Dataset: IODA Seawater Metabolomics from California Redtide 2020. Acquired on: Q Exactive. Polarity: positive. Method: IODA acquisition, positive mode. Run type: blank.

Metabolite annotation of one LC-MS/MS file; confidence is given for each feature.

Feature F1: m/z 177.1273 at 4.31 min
• 159.1169 | 100% <C12H15+ (loss of H2O)>
• 135.0805 | 46% <C9H11O+ (loss of C3H6)>
• 149.0962 | 40% <C10H13O+ (loss of C2H4)>
• 119.0858 | 40% <C9H11+ (loss of C3H6O)>
• 177.1269 | 39% <C12H17O+ precursor>
• 131.0855 | 35% <C10H11+ (loss of C2H6O)>
• 135.1169 | 29% <C10H15+ (loss of C2H2O)>
• 121.1015 | 25%
• 93.0704 | 21% <C7H9+ (loss of C5H8O)>
• 107.0859 | 20% <C8H11+ (loss of C4H6O)>
• 144.0933 | 18% <C11H12+•>
• 105.0703 | 16% <C8H9+ (loss of C4H8O)>
• 91.0549 | 15% <C7H7+ (loss of C5H10O)>
• 159.0802 | 13%
• 117.0700 | 12% <C9H9+ (loss of C3H8O)>
• 85.0289 | 9%
• 129.0700 | 7% <C10H9+ (loss of C2H8O)>
• 133.1011 | 7% <C10H13+ (loss of C2H4O)>
• 121.0650 | 6% <C8H9O+ (loss of C4H8)>
• 79.0547 | 6% <C6H7+ (loss of C6H10O)>
• 95.0497 | 5% <C6H7O+ (loss of C6H10)>
• 128.9510 | 5%
• 149.0122 | 5%
• 149.1326 | 4%
• 162.0678 | 3%
• 146.9612 | 3%
• 81.0706 | 3%
• 95.0858 | 3%
Result: The ion is C12H17O+.

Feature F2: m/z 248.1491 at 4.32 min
• 125.0963 | 100% <C8H13O+ (loss of C3H9NO4)>
• 153.0910 | 90% <C9H13O2+ (loss of C2H9NO3)>
• 127.0755 | 88% <C7H11O2+ (loss of C4H11NO3)>
• 111.0444 | 73% <C6H7O2+ (loss of C5H15NO3)>
• 171.1017 | 53% <C9H15O3+ (loss of C2H7NO2)>
• 143.1067 | 48% <C8H15O2+ (loss of C3H7NO3)>
• 109.1015 | 45% <C8H13+ (loss of C3H9NO5)>
• 107.0859 | 44% <C8H11+ (loss of C3H11NO5)>
• 167.1067 | 39% <C10H15O2+ (loss of CH7NO3)>
• 137.0962 | 36%
• 213.1123 | 32% <C11H17O4+ (loss of H2O + NH3)>
• 109.0652 | 31% <C7H9O+ (loss of C4H13NO4)>
• 185.1172 | 31% <C10H17O3+ (loss of CH5NO2)>
• 195.1016 | 28% <C11H15O3+ (loss of 2 H2O + NH3)>
• 97.0653 | 27% <C6H9O+ (loss of C5H13NO4)>
• 195.1381 | 26%
• 231.1228 | 25% <C11H19O5+ (loss of NH3)>
• 111.0808 | 22% <C7H11O+ (loss of C4H11NO4)>
• 149.0962 | 20% <C10H13O+ (loss of CH9NO4)>
• 113.0600 | 17% <C6H9O2+ (loss of C5H13NO3)>
• 171.0655 | 16% <C8H11O4+ (loss of C3H11NO)>
• 213.1483 | 14%
• 101.0602 | 14% <C5H9O2+ (loss of C6H13NO3)>
• 121.1013 | 14%
• 135.1169 | 13% <C10H15+ (loss of CH7NO5)>
• 177.0910 | 13% <C11H13O2+ (loss of H9NO3)>
• 123.0806 | 13%
• 99.0445 | 10% <C5H7O2+ (loss of C6H15NO3)>
Result: The ion is C11H22NO5+.

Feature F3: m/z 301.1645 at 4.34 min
• 97.0652 | 100% <C6H9O+>
• 195.1379 | 27% <C12H19O2+ (loss of C3H6O4)>
• 137.0961 | 22%
• 177.1273 | 22% <C12H17O+ (loss of C3H8O5)>
• 109.0651 | 21% <C7H9O+ (loss of C8H16O5)>
• 169.0858 | 20% <C9H13O3+ (loss of C6H12O3)>
• 159.1167 | 18% <C12H15+ (loss of C3H10O6)>
• 135.1169 | 12% <C10H15+ (loss of C5H10O6)>
• 95.0859 | 12% <C7H11+>
• 101.0601 | 10% <C5H9O2+>
• 119.0857 | 9% <C9H11+ (loss of C6H14O6)>
• 149.0960 | 9% <C10H13O+ (loss of C5H12O5)>
• 121.1013 | 9%
• 205.1223 | 9% <C13H17O2+ (loss of C2H8O4)>
• 223.1324 | 9% <C13H19O3+ (loss of C2H6O3)>
• 123.0804 | 9%
• 111.0443 | 8% <C6H7O2+ (loss of C9H18O4)>
• 109.1015 | 7% <C8H13+ (loss of C7H12O6)>
• 127.0754 | 5% <C7H11O2+ (loss of C8H14O4)>
• 107.0857 | 5% <C8H11+ (loss of C7H14O6)>
• 117.0546 | 5% <C5H9O3+ (loss of C10H16O3)>
• 155.1063 | 5% <C9H15O2+ (loss of C6H10O4)>
• 81.0704 | 5% <C6H9+>
• 111.0806 | 4% <C7H11O+ (loss of C8H14O5)>
• 93.0703 | 4%
• 115.0756 | 4%
• 89.0602 | 4%
• 183.1013 | 4%
Result: The ion is C15H25O6+.

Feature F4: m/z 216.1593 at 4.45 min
• 123.0806 | 100%
• 111.0444 | 73% <C6H7O2+ (loss of C5H15NO)>
• 199.0965 | 52%
• 121.1013 | 43%
• 101.0601 | 26% <C5H9O2+ (loss of C6H13NO)>
• 181.1220 | 19% <C11H17O2+ (loss of H2O + NH3)>
• 181.0860 | 18%
• 93.0704 | 14% <C7H9+ (loss of C4H13NO3)>
• 138.0995 | 13%
• 139.0755 | 12%
• 124.0841 | 10%
• 110.1047 | 10%
• 97.0653 | 10% <C6H9O+ (loss of C5H13NO2)>
• 109.1015 | 9% <C8H13+ (loss of C3H9NO3)>
• 95.0860 | 8% <C7H11+ (loss of C4H11NO3)>
• 153.0913 | 7% <C9H13O2+ (loss of C2H9NO)>
• 137.0964 | 7%
• 111.0809 | 7% <C7H11O+ (loss of C4H11NO2)>
• 96.0892 | 7%
• 107.0858 | 6% <C8H11+ (loss of C3H11NO3)>
• 135.0806 | 6% <C9H11O+ (loss of C2H11NO2)>
• 180.1100 | 6%
• 163.1116 | 5% <C11H15O+ (loss of 2 H2O + NH3)>
• 139.1118 | 5% <C9H15O+ (loss of C2H7NO2)>
• 163.0756 | 4%
• 121.0651 | 4%
• 152.1151 | 3%
• 125.0598 | 3%
Result: Likely formula C11H18O3 ([M+NH4]+, ion C11H22NO3+).
Possible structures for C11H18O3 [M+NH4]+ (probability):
undecane-2,5,10-trione, CC(=O)CCCCC(=O)CCC(C)=O 0.05
undecane-2,6,10-trione, CC(=O)CCCC(=O)CCCC(C)=O 0.05
5-acetylnonane-2,8-dione, CC(=O)CCC(CCC(C)=O)C(C)=O 0.04
none of these 0.86

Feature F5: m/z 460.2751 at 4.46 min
• 89.0602 | 100% <C4H9O2+>
• 133.0860 | 73% <C6H13O3+>
• 177.1120 | 20% <C8H17O4+>
• 415.2550 | 16% <C18H39O10+ (loss of CH3NO)>
• 103.0394 | 10% <C4H7O3+>
• 103.0758 | 10% <C5H11O2+>
• 443.2499 | 9% <C19H39O11+ (loss of NH3)>
• 87.0445 | 9% <C4H7O2+>
• 117.0549 | 9% <C5H9O3+>
• 86.0971 | 7%
• 205.1072 | 7% <C9H17O5+>
• 221.1396 | 5% <C10H21O5+>
• 147.1014 | 5% <C7H15O3+>
• 107.0700 | 4%
• 131.0696 | 3%
• 371.2277 | 3%
• 171.0332 | 3%
• 288.1192 | 3%
• 175.0962 | 3%
• 177.0974 | 3%
• 161.0601 | 2%
• 111.0804 | 2%
• 111.0435 | 2%
• 378.9257 | 2%
• 187.1115 | 2%
• 177.0920 | 2%
Result: Likely formula C19H38O11 ([M+NH4]+, ion C19H42NO11+). Class: Carboxylic acids and derivatives.
Possible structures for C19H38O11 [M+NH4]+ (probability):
O=COCCOCCOCCOCCOCCOCCOCCOCCOCCO (in silico) 0.18
O=C(O)CCOCCOCCOCCOCCOCCOCCOCCOCCO 0.12
none of these 0.70

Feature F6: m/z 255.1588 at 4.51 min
• 123.0806 | 100%
• 191.1065 | 84% <C12H15O2+ (loss of C2H8O2)>
• 179.1064 | 69% <C11H15O2+ (loss of C3H8O2)>
• 219.1015 | 66%
• 177.0909 | 62% <C11H13O2+ (loss of C3H10O2)>
• 237.1119 | 57%
• 111.0443 | 56% <C6H7O2+ (loss of C8H16O2)>
• 137.0960 | 49%
• 149.0960 | 47% <C10H13O+ (loss of C4H10O3)>
• 139.1117 | 43% <C9H15O+ (loss of C5H8O3)>
• 201.0909 | 43%
• 167.1066 | 36% <C10H15O2+ (loss of C4H8O2)>
• 109.0651 | 35% <C7H9O+ (loss of C7H14O3)>
• 179.0703 | 31%
• 209.1170 | 30% <C12H17O3+ (loss of C2H6O)>
• 139.0754 | 29%
• 121.1013 | 28%
• 173.0960 | 27% <C12H13O+ (loss of C2H10O3)>
• 195.1014 | 25% <C11H15O3+ (loss of C3H8O)>
• 151.0753 | 25% <C9H11O2+ (loss of C5H12O2)>
• 153.0909 | 22% <C9H13O2+ (loss of C5H10O2)>
• 137.0597 | 20% <C8H9O2+ (loss of C6H14O2)>
• 159.0804 | 20% <C11H11O+ (loss of C3H12O3)>
• 135.0805 | 20% <C9H11O+ (loss of C5H12O3)>
• 111.0807 | 19% <C7H11O+ (loss of C7H12O3)>
• 97.0652 | 19% <C6H9O+ (loss of C8H14O3)>
• 101.0600 | 19% <C5H9O2+ (loss of C9H14O2)>
• 107.0858 | 18% <C8H11+ (loss of C6H12O4)>
Result: Likely formula C14H22O4 ([M+H]+, ion C14H23O4+).

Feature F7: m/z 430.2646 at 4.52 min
• 87.0446 | 100% <C4H7O2+>
• 89.0603 | 21% <C4H9O2+>
• 133.0860 | 13% <C6H13O3+>
• 103.0393 | 5% <C4H7O3+>
• 413.2411 | 4% <C18H37O10+ (loss of NH3)>
• 177.1121 | 4%
• 131.0702 | 3%
• 86.0968 | 3%
• 219.1230 | 2%
• 127.0750 | 2%
• 217.0446 | 1%
• 139.0743 | 1%
Result: Likely formula C18H36O10 ([M+NH4]+, ion C18H40NO10+).
Possible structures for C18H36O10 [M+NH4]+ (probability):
CC(=O)OCCOCCOCCOCCOCCOCCOCCOCCO (in silico) 0.19
OCCOCCOCCOC=COCCOCCOCCOCCOCCO 0.04
none of these 0.77

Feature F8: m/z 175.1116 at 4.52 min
• 175.1116 | 100% <C12H15O+ precursor>
• 119.0858 | 74% <C9H11+ (loss of C3H4O)>
• 147.1168 | 26% <C11H15+ (loss of CO)>
• 97.0653 | 24% <C6H9O+ (loss of C6H6)>
• 157.1012 | 23% <C12H13+ (loss of H2O)>
• 133.1012 | 16% <C10H13+ (loss of C2H2O)>
• 143.0542 | 8%
• 142.0778 | 7%
• 105.0703 | 7% <C8H9+ (loss of C4H6O)>
• 129.0471 | 6%
• 93.0703 | 5% <C7H9+ (loss of C5H6O)>
• 160.0885 | 5%
• 91.0549 | 4% <C7H7+ (loss of C5H8O)>
• 97.0233 | 4%
• 152.0593 | 4%
• 147.0805 | 3% <C10H11O+ (loss of C2H4)>
• 111.0807 | 2%
• 117.0700 | 2%
• 95.0496 | 2%
• 115.0755 | 2%
• 88.0180 | 2%
• 131.0855 | 2%
• 92.9501 | 2%
• 129.0701 | 2%
• 107.0859 | 2%
• 134.0488 | 2%
• 83.0860 | 1%
• 145.1010 | 1%
Result: The ion is C12H15O+.

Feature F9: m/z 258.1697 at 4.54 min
• 123.0806 | 100%
• 113.0600 | 40% <C6H9O2+ (loss of C7H15NO2)>
• 223.1326 | 39% <C13H19O3+ (loss of H2O + NH3)>
• 217.0446 | 22%
• 187.1119 | 18% <C13H15O+ (loss of H9NO3)>
• 163.1119 | 18% <C11H15O+ (loss of C2H9NO3)>
• 235.0553 | 17%
• 241.1434 | 15% <C13H21O4+ (loss of NH3)>
• 111.0443 | 15% <C6H7O2+ (loss of C7H17NO2)>
• 223.0977 | 15%
• 241.1069 | 14%
• 205.1222 | 13% <C13H17O2+ (loss of 2 H2O + NH3)>
• 97.0652 | 13% <C6H9O+ (loss of C7H15NO3)>
• 122.0195 | 11%
• 166.0945 | 11%
• 109.0651 | 11% <C7H9O+ (loss of C6H15NO3)>
• 181.0858 | 11% <C10H13O3+ (loss of C3H11NO)>
• 165.0911 | 10% <C10H13O2+ (loss of C3H11NO2)>
• 111.0807 | 10% <C7H11O+ (loss of C6H13NO3)>
• 121.1014 | 10%
• 191.0660 | 9%
• 205.0861 | 8%
• 163.0754 | 8% <C10H11O2+ (loss of C3H13NO2)>
• 159.1167 | 8% <C12H15+ (loss of CH9NO4)>
• 195.1012 | 7% <C11H15O3+ (loss of C2H9NO)>
• 81.0706 | 7% <C6H9+ (loss of C7H15NO4)>
• 93.0703 | 6% <C7H9+ (loss of C6H15NO4)>
• 153.0911 | 6% <C9H13O2+ (loss of C4H11NO2)>
Result: Likely formula C13H20O4 ([M+NH4]+, ion C13H24NO4+).

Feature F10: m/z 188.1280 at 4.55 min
• 111.0808 | 100% <C7H11O+ (loss of C2H7NO2)>
• 125.0962 | 89% <C8H13O+ (loss of CH5NO2)>
• 153.0910 | 52% <C9H13O2+ (loss of H2O + NH3)>
• 93.0704 | 16% <C7H9+ (loss of C2H9NO3)>
• 171.1015 | 16% <C9H15O3+ (loss of NH3)>
• 83.0861 | 16% <C6H11+ (loss of C3H7NO3)>
• 107.0859 | 15% <C8H11+ (loss of CH7NO3)>
• 129.0911 | 3%
• 109.0649 | 2%
• 152.1153 | 2%
• 81.0705 | 1%
• 113.0599 | 1%
• 124.1204 | 1%
• 100.0843 | 1%
• 110.0684 | 1%
• 170.1258 | 1%
• 128.0789 | 1%
• 114.0631 | 1%
• 99.0807 | 1%
• 135.0804 | 1%
• 95.0498 | 1%
Result: The ion is C9H18NO3+. Class: Lactones.

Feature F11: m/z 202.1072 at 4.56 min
• 143.0703 | 100% <C7H11O3+ (loss of C2H5NO)>
• 167.1066 | 61%
• 125.0599 | 46% <C7H9O2+ (loss of C2H7NO2)>
• 97.0653 | 23% <C6H9O+ (loss of C3H7NO3)>
• 125.0962 | 22% <C8H13O+ (loss of CH3NO3)>
• 139.1117 | 20%
• 185.0810 | 17% <C9H13O4+ (loss of NH3)>
• 107.0859 | 17% <C8H11+ (loss of CH5NO4)>
• 121.1014 | 16%
• 185.1171 | 16%
• 149.0961 | 11%
• 109.0651 | 9% <C7H9O+ (loss of C2H7NO3)>
• 111.0444 | 6% <C6H7O2+ (loss of C3H9NO2)>
• 123.1171 | 4%
• 95.0861 | 3%
• 79.0549 | 2%
• 81.0705 | 2%
• 153.0544 | 2%
• 135.0440 | 2%
• 167.0703 | 2%
• 124.0839 | 2%
• 139.0755 | 2%
• 184.1332 | 2%
• 123.0805 | 1%
• 93.0703 | 1%
Result: Likely formula C9H12O4 ([M+NH4]+, ion C9H16NO4+).

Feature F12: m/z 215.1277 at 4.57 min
• 123.0807 | 100%
• 137.0961 | 52%
• 109.1015 | 47% <C8H13+ (loss of C3H6O4)>
• 95.0860 | 44% <C7H11+ (loss of C4H8O4)>
• 179.1067 | 41% <C11H15O2+ (loss of 2 H2O)>
• 183.1017 | 34% <C10H15O3+ (loss of CH4O)>
• 165.0910 | 27% <C10H13O2+ (loss of CH6O2)>
• 151.1118 | 26% <C10H15O+ (loss of CH2O2 + H2O)>
• 97.0653 | 21% <C6H9O+ (loss of C5H10O3)>
• 139.0755 | 21%
• 111.0808 | 19% <C7H11O+ (loss of C4H8O3)>
• 215.1265 | 17% <C11H19O4+ precursor>
• 119.0858 | 16% <C9H11+ (loss of C2H8O4)>
• 197.1173 | 16% <C11H17O3+ (loss of H2O)>
• 109.0652 | 15% <C7H9O+ (loss of C4H10O3)>
• 133.1013 | 13% <C10H13+ (loss of CH6O4)>
• 161.0961 | 12% <C11H13O+ (loss of 3 H2O)>
• 121.1014 | 11%
• 107.0859 | 10% <C8H11+ (loss of C3H8O4)>
• 93.0704 | 10% <C7H9+ (loss of C4H10O4)>
• 155.1065 | 9% <C9H15O2+ (loss of C2H4O2)>
• 81.0705 | 9% <C6H9+ (loss of C5H10O4)>
• 198.1484 | 8%
• 155.0703 | 8% <C8H11O3+ (loss of C3H8O)>
• 101.0601 | 6% <C5H9O2+ (loss of C6H10O2)>
• 99.0446 | 6% <C5H7O2+ (loss of C6H12O2)>
• 83.0862 | 6% <C6H11+ (loss of C5H8O4)>
• 113.0601 | 6% <C6H9O2+ (loss of C5H10O2)>
Result: The ion is C11H19O4+.

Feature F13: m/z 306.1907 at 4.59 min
• 193.1224 | 100% <C12H17O2+ (loss of C2H11NO4)>
• 125.0963 | 68% <C8H13O+ (loss of C6H15NO5)>
• 123.0807 | 52%
• 169.0859 | 52%
• 97.0652 | 50% <C6H9O+>
• 153.0910 | 47% <C9H13O2+ (loss of C5H15NO4)>
• 141.0910 | 32% <C8H13O2+ (loss of C6H15NO4)>
• 111.0807 | 27% <C7H11O+ (loss of C7H17NO5)>
• 151.1118 | 23% <C10H15O+ (loss of C4H13NO5)>
• 175.1117 | 23% <C12H15O+ (loss of C2H13NO5)>
• 135.0805 | 21% <C9H11O+ (loss of C5H17NO5)>
• 183.1016 | 20%
• 117.0549 | 18% <C5H9O3+ (loss of C9H19NO3)>
• 99.0445 | 17% <C5H7O2+>
• 95.0859 | 17% <C7H11+>
• 195.1016 | 16% <C11H15O3+ (loss of C3H13NO3)>
• 109.1016 | 16% <C8H13+ (loss of C6H15NO6)>
• 121.1016 | 16%
• 271.1542 | 16% <C14H23O5+ (loss of H2O + NH3)>
• 109.0651 | 15% <C7H9O+ (loss of C7H19NO5)>
• 265.1043 | 15%
• 211.1327 | 15% <C12H19O3+ (loss of C2H9NO3)>
• 101.0601 | 15% <C5H9O2+>
• 133.1013 | 14% <C10H13+ (loss of C4H15NO6)>
• 211.0967 | 13% <C11H15O4+ (loss of C3H13NO2)>
• 93.0704 | 12% <C7H9+>
• 113.0602 | 12% <C6H9O2+ (loss of C8H19NO4)>
• 107.0860 | 12% <C8H11+ (loss of C6H17NO6)>
Result: Likely formula C14H24O6 ([M+NH4]+, ion C14H28NO6+).

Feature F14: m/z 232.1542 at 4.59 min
• 97.0652 | 100% <C6H9O+ (loss of C5H13NO3)>
• 123.0806 | 22%
• 183.1015 | 18% <C10H15O3+ (loss of CH7NO)>
• 179.1065 | 16% <C11H15O2+ (loss of 2 H2O + NH3)>
• 109.1015 | 10% <C8H13+ (loss of C3H9NO4)>
• 197.1175 | 8% <C11H17O3+ (loss of H2O + NH3)>
• 111.0809 | 8% <C7H11O+ (loss of C4H11NO3)>
• 115.0757 | 8% <C6H11O2+ (loss of C5H11NO2)>
• 215.1275 | 8% <C11H19O4+ (loss of NH3)>
• 95.0859 | 7% <C7H11+ (loss of C4H11NO4)>
• 137.0961 | 6%
• 109.0650 | 6% <C7H9O+ (loss of C4H13NO3)>
• 169.1225 | 5% <C10H17O2+ (loss of CH5NO2)>
• 151.1119 | 4% <C10H15O+ (loss of CH7NO3)>
• 93.0703 | 4% <C7H9+ (loss of C4H13NO4)>
• 155.1069 | 4% <C9H15O2+ (loss of C2H7NO2)>
• 165.0909 | 3%
• 161.0957 | 3%
• 153.0908 | 3%
• 157.0496 | 3%
• 169.0861 | 3%
• 119.0858 | 3%
• 127.1118 | 3%
• 141.0909 | 3%
• 215.0923 | 2%
• 113.0600 | 2%
• 121.0647 | 2%
• 157.0859 | 2%
Result: The ion is C11H22NO4+.

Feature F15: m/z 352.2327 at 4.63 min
• 97.0653 | 100% <C6H9O+>
• 115.0756 | 70% <C6H11O2+>
• 95.0860 | 55% <C7H11+>
• 151.1118 | 38% <C10H15O+>
• 117.0549 | 38% <C5H9O3+>
• 123.1169 | 21% <C9H15+>
• 169.1224 | 16% <C10H17O2+ (loss of C6H17NO5)>
• 133.1012 | 16% <C10H13+>
• 229.1436 | 15%
• 109.1014 | 15% <C8H13+>
• 93.0704 | 14% <C7H9+>
• 107.0859 | 12% <C8H11+>
• 211.1330 | 11%
• 113.0600 | 8% <C6H9O2+>
• 271.1540 | 6% <C14H23O5+ (loss of C2H11NO2)>
• 111.0807 | 6% <C7H11O+>
• 75.0447 | 5% <C3H7O2+>
• 123.0808 | 4%
• 317.1234 | 4%
• 217.1072 | 4%
• 311.1462 | 4%
• 101.0602 | 4%
• 143.0706 | 4%
• 81.0704 | 3%
• 193.1229 | 3%
• 109.0652 | 3%
• 105.0703 | 3%
• 99.0446 | 2%
Result: Likely formula C16H30O7 ([M+NH4]+, ion C16H34NO7+).

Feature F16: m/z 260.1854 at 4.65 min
• 183.1016 | 100% <C10H15O3+ (loss of C3H11NO)>
• 167.0703 | 99%
• 185.0808 | 73%
• 123.0807 | 57%
• 97.0653 | 57% <C6H9O+ (loss of C7H17NO3)>
• 165.0910 | 37% <C10H13O2+ (loss of C3H13NO2)>
• 225.1120 | 37%
• 113.0600 | 32% <C6H9O2+ (loss of C7H17NO2)>
• 137.0962 | 26%
• 109.0651 | 22% <C7H9O+ (loss of C6H17NO3)>
• 243.1226 | 21%
• 207.1017 | 21%
• 169.0859 | 20%
• 179.1067 | 20% <C11H15O2+ (loss of C2H11NO2)>
• 95.0860 | 18% <C7H11+ (loss of C6H15NO4)>
• 141.0909 | 12% <C8H13O2+ (loss of C5H13NO2)>
• 111.0443 | 12% <C6H7O2+ (loss of C7H19NO2)>
• 139.0753 | 10%
• 119.0858 | 9% <C9H11+ (loss of C4H15NO4)>
• 147.0804 | 8% <C10H11O+ (loss of C3H15NO3)>
• 197.1173 | 8% <C11H17O3+ (loss of C2H9NO)>
• 109.1015 | 8% <C8H13+ (loss of C5H13NO4)>
• 121.1014 | 8%
• 115.0756 | 7% <C6H11O2+ (loss of C7H15NO2)>
• 121.0650 | 6% <C8H9O+ (loss of C5H17NO3)>
• 161.0962 | 5% <C11H13O+ (loss of C2H13NO3)>
• 125.0599 | 5% <C7H9O2+ (loss of C6H17NO2)>
• 81.0704 | 5% <C6H9+ (loss of C7H17NO4)>
Result: Likely formula C13H22O4 ([M+NH4]+, ion C13H26NO4+).

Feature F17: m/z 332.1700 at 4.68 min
• 169.0859 | 100% <C9H13O3+ (loss of C6H13NO4)>
• 109.0651 | 61% <C7H9O+>
• 123.0807 | 34%
• 101.0600 | 24% <C5H9O2+>
• 151.0753 | 23% <C9H11O2+ (loss of C6H15NO5)>
• 297.1335 | 23% <C15H21O6+ (loss of H2O + NH3)>
• 97.0653 | 22% <C6H9O+>
• 251.1275 | 21% <C14H19O4+ (loss of CH7NO3)>
• 111.0443 | 20% <C6H7O2+>
• 279.1229 | 19% <C15H19O5+ (loss of 2 H2O + NH3)>
• 269.1386 | 18% <C14H21O5+ (loss of CH5NO2)>
• 141.0910 | 18% <C8H13O2+ (loss of C7H13NO5)>
• 237.1115 | 17%
• 139.0751 | 17%
• 191.1069 | 16% <C12H15O2+ (loss of C3H11NO5)>
• 209.1173 | 15% <C12H17O3+ (loss of C3H9NO4)>
• 81.0705 | 14% <C6H9+>
• 107.0857 | 12% <C8H11+>
• 111.0806 | 12% <C7H11O+>
• 153.0907 | 12% <C9H13O2+ (loss of C6H13NO5)>
• 113.0601 | 10% <C6H9O2+>
• 137.0960 | 10%
• 193.1226 | 10% <C12H17O2+ (loss of C3H9NO5)>
• 219.1022 | 9% <C13H15O3+ (loss of C2H11NO4)>
• 193.0864 | 9%
• 149.0961 | 9% <C10H13O+ (loss of C5H13NO6)>
• 165.0913 | 8% <C10H13O2+ (loss of C5H13NO5)>
• 233.1181 | 8% <C14H17O3+ (loss of CH9NO4)>
Result: Likely formula C15H22O7 ([M+NH4]+, ion C15H26NO7+).

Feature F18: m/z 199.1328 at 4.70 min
• 93.0704 | 100% <C7H9+ (loss of C4H10O3)>
• 139.0753 | 80%
• 123.0806 | 65%
• 95.0860 | 50% <C7H11+ (loss of C4H8O3)>
• 111.0808 | 48% <C7H11O+ (loss of C4H8O2)>
• 97.0653 | 47% <C6H9O+ (loss of C5H10O2)>
• 121.1014 | 27%
• 121.0650 | 24% <C8H9O+ (loss of C3H10O2)>
• 91.0548 | 16% <C7H7+ (loss of C4H12O3)>
• 101.0601 | 15% <C5H9O2+ (loss of C6H10O)>
• 181.0860 | 9%
• 141.0547 | 9% <C7H9O3+ (loss of C4H10)>
• 95.0496 | 9% <C6H7O+ (loss of C5H12O2)>
• 181.1225 | 8% <C11H17O2+ (loss of H2O)>
• 153.0909 | 8% <C9H13O2+ (loss of C2H6O)>
• 99.0444 | 8% <C5H7O2+ (loss of C6H12O)>
• 125.0598 | 7% <C7H9O2+ (loss of C4H10O)>
• 79.0548 | 6% <C6H7+ (loss of C5H12O3)>
• 107.0859 | 6% <C8H11+ (loss of C3H8O3)>
• 135.0806 | 6% <C9H11O+ (loss of C2H8O2)>
• 163.1116 | 6% <C11H15O+ (loss of 2 H2O)>
• 141.0911 | 6% <C8H13O2+ (loss of C3H6O)>
• 83.0497 | 6% <C5H7O+ (loss of C6H12O2)>
• 163.0752 | 5%
• 199.1326 | 5% <C11H19O3+ precursor>
• 99.0810 | 5% <C6H11O+ (loss of C5H8O2)>
• 135.1168 | 4% <C10H15+ (loss of CH2O2 + H2O)>
• 83.0862 | 4% <C6H11+ (loss of C5H8O3)>
Result: Likely formula C11H18O3 ([M+H]+, ion C11H19O3+).

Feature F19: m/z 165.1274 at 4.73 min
• 123.0807 | 100%
• 121.1014 | 20%
• 119.0858 | 18% <C9H11+ (loss of C2H6O)>
• 147.0805 | 14%
• 107.0859 | 14% <C8H11+ (loss of C3H6O)>
• 123.1170 | 12% <C9H15+ (loss of C2H2O)>
• 147.1168 | 11% <C11H15+ (loss of H2O)>
• 137.0962 | 11%
• 109.1015 | 10% <C8H13+ (loss of C3H4O)>
• 95.0860 | 8% <C7H11+ (loss of C4H6O)>
• 165.1273 | 7% <C11H17O+ precursor>
• 105.0703 | 6% <C8H9+ (loss of C3H8O)>
• 91.0548 | 4% <C7H7+ (loss of C4H10O)>
• 81.0705 | 4%
• 109.0652 | 3%
• 93.0704 | 3%
• 137.0598 | 2%
• 79.0547 | 2%
• 95.0494 | 2%
• 141.9785 | 1%
• 129.0701 | 1%
• 142.0257 | 1%
• 85.0291 | 1%
• 117.0704 | 1%
Result: The ion is C11H17O+.

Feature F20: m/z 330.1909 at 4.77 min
• 277.1431 | 100% <C16H21O4+ (loss of 2 H2O + NH3)>
• 295.1543 | 92% <C16H23O5+ (loss of H2O + NH3)>
• 256.1237 | 88%
• 97.0654 | 86% <C6H9O+>
• 111.0442 | 77% <C6H7O2+>
• 123.0808 | 75%
• 109.0654 | 74% <C7H9O+>
• 125.0599 | 72% <C7H9O2+>
• 139.0756 | 62%
• 86.0969 | 54%
• 249.1490 | 51% <C15H21O3+ (loss of CH7NO3)>
• 237.1126 | 50% <C13H17O4+ (loss of C3H11NO2)>
• 295.1183 | 50%
• 137.0580 | 48%
• 123.0422 | 48%
• 197.0790 | 42%
• 207.1382 | 42% <C13H19O2+ (loss of C3H9NO4)>
• 107.0858 | 41% <C8H11+>
• 167.0706 | 40% <C9H11O3+ (loss of C7H17NO3)>
• 193.1228 | 37% <C12H17O2+ (loss of C4H11NO4)>
• 155.0698 | 36% <C8H11O3+ (loss of C8H17NO3)>
• 177.0909 | 36% <C11H13O2+ (loss of C5H15NO4)>
• 330.1953 | 35% <C16H28NO6+ precursor>
• 153.0913 | 34% <C9H13O2+ (loss of C7H15NO4)>
• 151.0753 | 34% <C9H11O2+ (loss of C7H17NO4)>
• 184.0661 | 33%
• 179.0706 | 32% <C10H11O3+ (loss of C6H17NO3)>
• 181.0854 | 31%
Result: The ion is C16H28NO6+.
